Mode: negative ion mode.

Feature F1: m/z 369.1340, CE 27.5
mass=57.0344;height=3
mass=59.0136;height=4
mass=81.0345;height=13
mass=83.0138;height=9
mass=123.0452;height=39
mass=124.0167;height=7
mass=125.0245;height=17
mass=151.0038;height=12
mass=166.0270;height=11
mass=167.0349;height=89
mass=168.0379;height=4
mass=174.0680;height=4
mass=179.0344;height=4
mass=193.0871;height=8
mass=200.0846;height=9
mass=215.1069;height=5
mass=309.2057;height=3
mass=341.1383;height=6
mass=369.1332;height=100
C21H21O6-; most likely C21H22O6 as [M-H]-. No structure assigned. (p = 0.97).
Ranked candidates for C21H22O6 [M-H]-: COc1cc(CCC(=O)c2c(O)cc(O)cc2O)cc2c1OC(C)(C)C=C2 (in silico), p=0.11; none of these, p=0.89
Peaks: 369.1332 = C21H21O6- precursor; 193.0871 = C11H13O3-; 179.0344 = C9H7O4-; 167.0349 = C8H7O4-; 166.0270 = C8H6O4-•; 125.0245 = C6H5O3-; 123.0452 = C7H7O2-; 83.0138 = C4H3O2-; 81.0345 = C5H5O-; 59.0136 = C2H3O2-

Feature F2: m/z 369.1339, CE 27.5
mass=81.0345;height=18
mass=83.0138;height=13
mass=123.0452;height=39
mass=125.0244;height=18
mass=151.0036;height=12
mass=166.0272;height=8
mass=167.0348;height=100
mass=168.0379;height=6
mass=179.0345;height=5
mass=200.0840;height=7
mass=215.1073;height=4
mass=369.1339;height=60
C21H21O6-; most likely C21H22O6 as [M-H]-. No structure assigned. (p = 0.98).
Ranked candidates for C21H22O6 [M-H]-: COc1cc(CCC(=O)c2c(O)cc(O)cc2O)cc2c1OC(C)(C)C=C2 (in silico), p=0.11; none of these, p=0.89
Peaks: 369.1339 = C21H21O6- precursor; 179.0345 = C9H7O4-; 167.0348 = C8H7O4-; 125.0244 = C6H5O3-; 123.0452 = C7H7O2-; 83.0138 = C4H3O2-; 81.0345 = C5H5O-

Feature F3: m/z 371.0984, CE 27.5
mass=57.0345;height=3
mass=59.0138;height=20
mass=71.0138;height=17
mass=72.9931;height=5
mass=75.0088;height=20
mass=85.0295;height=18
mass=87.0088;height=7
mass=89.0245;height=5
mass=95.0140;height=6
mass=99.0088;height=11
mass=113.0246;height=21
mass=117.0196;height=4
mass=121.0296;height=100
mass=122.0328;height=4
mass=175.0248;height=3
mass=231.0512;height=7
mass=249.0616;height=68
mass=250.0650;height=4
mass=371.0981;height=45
Neutral formula C16H20O10 ([M-H]-); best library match 6-(3-benzoyloxy-2-hydroxypropoxy)-3,4,5-trihydroxyoxane-2-carboxylic acid, SMILES C1(O)C(C(=O)O)OC(OCC(O)COC(=O)c2ccccc2)C(O)C1O. No standard was run, so an isomer is possible.
Peaks: 371.0981 = C16H19O10- precursor; 249.0616 = C9H13O8-; 231.0512 = C9H11O7-; 175.0248 = C6H7O6-; 121.0296 = C7H5O2-; 117.0196 = C4H5O4-; 113.0246 = C5H5O3-; 99.0088 = C4H3O3-; 95.0140 = C5H3O2-; 89.0245 = C3H5O3-; 87.0088 = C3H3O3-; 85.0295 = C4H5O2-; 75.0088 = C2H3O3-; 72.9931 = C2HO3-; 71.0138 = C3H3O2-; 59.0138 = C2H3O2-; 57.0345 = C3H5O-

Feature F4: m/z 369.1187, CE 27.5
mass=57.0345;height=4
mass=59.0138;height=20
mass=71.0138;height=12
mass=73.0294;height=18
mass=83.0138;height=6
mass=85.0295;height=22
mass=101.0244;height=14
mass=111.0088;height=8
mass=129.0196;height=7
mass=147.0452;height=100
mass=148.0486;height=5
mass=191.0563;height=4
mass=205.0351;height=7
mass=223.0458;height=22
C17H21O9-; most likely C17H22O9 as [M-H]-. No structure assigned. (p = 0.96).
Peaks: 223.0458 = C7H11O8-; 205.0351 = C7H9O7-; 147.0452 = C9H7O2-; 129.0196 = C5H5O4-; 111.0088 = C5H3O3-; 101.0244 = C4H5O3-; 85.0295 = C4H5O2-; 83.0138 = C4H3O2-; 73.0294 = C3H5O2-; 71.0138 = C3H3O2-; 59.0138 = C2H3O2-; 57.0345 = C3H5O-

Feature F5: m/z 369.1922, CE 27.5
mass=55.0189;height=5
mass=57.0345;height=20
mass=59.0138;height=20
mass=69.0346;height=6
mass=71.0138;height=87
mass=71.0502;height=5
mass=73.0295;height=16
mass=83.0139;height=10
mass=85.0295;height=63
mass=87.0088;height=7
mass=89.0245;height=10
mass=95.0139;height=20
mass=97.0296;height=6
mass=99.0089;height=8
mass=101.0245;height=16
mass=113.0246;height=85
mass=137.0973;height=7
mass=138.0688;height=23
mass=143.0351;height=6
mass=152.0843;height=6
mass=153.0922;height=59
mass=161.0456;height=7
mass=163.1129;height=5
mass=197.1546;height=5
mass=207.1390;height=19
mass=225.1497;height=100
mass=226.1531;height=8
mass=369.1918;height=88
Level 4: C19H30O7 | [M-H]-.
Peaks: 369.1918 = C19H29O7- precursor; 225.1497 = C13H21O3-; 207.1390 = C13H19O2-; 197.1546 = C12H21O2-; 163.1129 = C11H15O-; 161.0456 = C6H9O5-; 153.0922 = C9H13O2-; 143.0351 = C6H7O4-; 138.0688 = C8H10O2-•; 137.0973 = C9H13O-; 113.0246 = C5H5O3-; 101.0245 = C4H5O3-; 99.0089 = C4H3O3-; 97.0296 = C5H5O2-; 95.0139 = C5H3O2-; 89.0245 = C3H5O3-; 87.0088 = C3H3O3-; 85.0295 = C4H5O2-; 83.0139 = C4H3O2-; 73.0295 = C3H5O2-; 71.0502 = C4H7O-; 71.0138 = C3H3O2-; 69.0346 = C4H5O-; 59.0138 = C2H3O2-; 57.0345 = C3H5O-; 55.0189 = C3H3O-

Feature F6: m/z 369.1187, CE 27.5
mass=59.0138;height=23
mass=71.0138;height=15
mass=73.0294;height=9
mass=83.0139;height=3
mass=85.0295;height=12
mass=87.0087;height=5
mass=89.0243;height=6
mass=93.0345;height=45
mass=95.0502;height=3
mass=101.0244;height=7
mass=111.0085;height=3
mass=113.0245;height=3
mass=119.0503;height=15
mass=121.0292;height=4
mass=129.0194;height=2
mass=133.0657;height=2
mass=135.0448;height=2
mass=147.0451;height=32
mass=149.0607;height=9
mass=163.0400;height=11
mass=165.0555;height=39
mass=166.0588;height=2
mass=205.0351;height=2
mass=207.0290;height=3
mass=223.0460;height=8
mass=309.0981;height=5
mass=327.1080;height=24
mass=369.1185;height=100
The ion is C17H21O9-. (p = 1.00).
Peaks: 369.1185 = C17H21O9- precursor; 309.0981 = C15H17O7- (C2H4O2 lost); 223.0460 = C7H11O8-; 205.0351 = C7H9O7-; 165.0555 = C9H9O3-; 163.0400 = C9H7O3-; 149.0607 = C9H9O2-; 147.0451 = C9H7O2-; 135.0448 = C8H7O2-; 133.0657 = C9H9O-; 129.0194 = C5H5O4-; 121.0292 = C7H5O2-; 119.0503 = C8H7O-; 113.0245 = C5H5O3-; 111.0085 = C5H3O3-; 101.0244 = C4H5O3-; 95.0502 = C6H7O-; 93.0345 = C6H5O-; 89.0243 = C3H5O3-; 87.0087 = C3H3O3-; 85.0295 = C4H5O2-; 83.0139 = C4H3O2-; 73.0294 = C3H5O2-; 71.0138 = C3H3O2-; 59.0138 = C2H3O2-

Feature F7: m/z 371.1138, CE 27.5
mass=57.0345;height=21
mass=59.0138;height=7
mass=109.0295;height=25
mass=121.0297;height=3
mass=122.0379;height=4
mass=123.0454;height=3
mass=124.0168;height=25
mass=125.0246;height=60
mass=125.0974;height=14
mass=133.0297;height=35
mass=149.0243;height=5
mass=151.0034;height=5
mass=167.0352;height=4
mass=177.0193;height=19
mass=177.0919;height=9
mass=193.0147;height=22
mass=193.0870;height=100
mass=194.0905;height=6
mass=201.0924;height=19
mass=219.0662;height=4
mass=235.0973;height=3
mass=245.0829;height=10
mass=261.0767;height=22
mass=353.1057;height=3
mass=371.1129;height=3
C20H19O7-; most likely C20H20O7 as [M-H]-. No structure assigned. (p = 0.99).
Ranked candidates for C20H20O7 [M-H]-: CC(C)=CCc1c(O)cc2c(c1O)C(=O)CC(O)(c1ccc(O)cc1O)O2 (in silico), p=0.09; CC(C)=CCc1c(O)cc2c(c1O)C(=O)C(O)(c1ccc(O)cc1O)CO2 (in silico), p=0.04; CC(C)=CCc1c(O)cc(O)c2c1OCC(O)(c1ccc(O)cc1O)C2=O (in silico), p=0.03; none of these, p=0.84
Peaks: 371.1129 = C20H19O7- precursor; 261.0767 = C14H13O5-; 245.0829 = C14H13O4-; 201.0924 = C13H13O2-; 193.0870 = C11H13O3-; 193.0147 = C9H5O5-; 177.0919 = C11H13O2-; 177.0193 = C9H5O4-; 149.0243 = C8H5O3-; 133.0297 = C8H5O2-; 125.0974 = C8H13O-; 125.0246 = C6H5O3-; 124.0168 = C6H4O3-•; 109.0295 = C6H5O2-; 59.0138 = C2H3O2-; 57.0345 = C3H5O-

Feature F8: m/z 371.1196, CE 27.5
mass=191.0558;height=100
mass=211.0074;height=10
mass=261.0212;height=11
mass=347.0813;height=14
The ion is C13H23O12-. (p = 0.94).
Ranked candidates for C12H22O10 [M+HCOO]-: Neohesperidose, CC1OC(OC2C(O)OC(CO)C(O)C2O)C(O)C(O)C1O, p=0.25; none of these, p=0.75
Peaks: 191.0558 = C7H11O6-

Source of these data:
Study organism: Ficus carica
Acquired on: Q Exactive
Study: Reference metabolome of Ficus carica, several tissues, redundant spectra removed
